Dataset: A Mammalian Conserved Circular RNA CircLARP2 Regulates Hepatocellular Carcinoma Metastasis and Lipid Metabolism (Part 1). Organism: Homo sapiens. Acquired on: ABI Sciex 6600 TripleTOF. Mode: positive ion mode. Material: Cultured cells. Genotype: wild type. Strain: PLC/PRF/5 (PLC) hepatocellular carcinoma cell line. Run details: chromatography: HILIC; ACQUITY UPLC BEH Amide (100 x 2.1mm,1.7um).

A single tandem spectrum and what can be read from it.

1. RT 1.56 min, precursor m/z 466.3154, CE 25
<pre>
143.1064=100 <C8H15O2+>
149.0229=36 <C8H5O3+>
125.0962=13 <C8H13O+>
97.1015=9 <C7H13+>
167.0337=4
425.2063=2
</pre>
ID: Ion C26H44NO6+, likely [M+NH4]+ of C26H40O6; structure open.
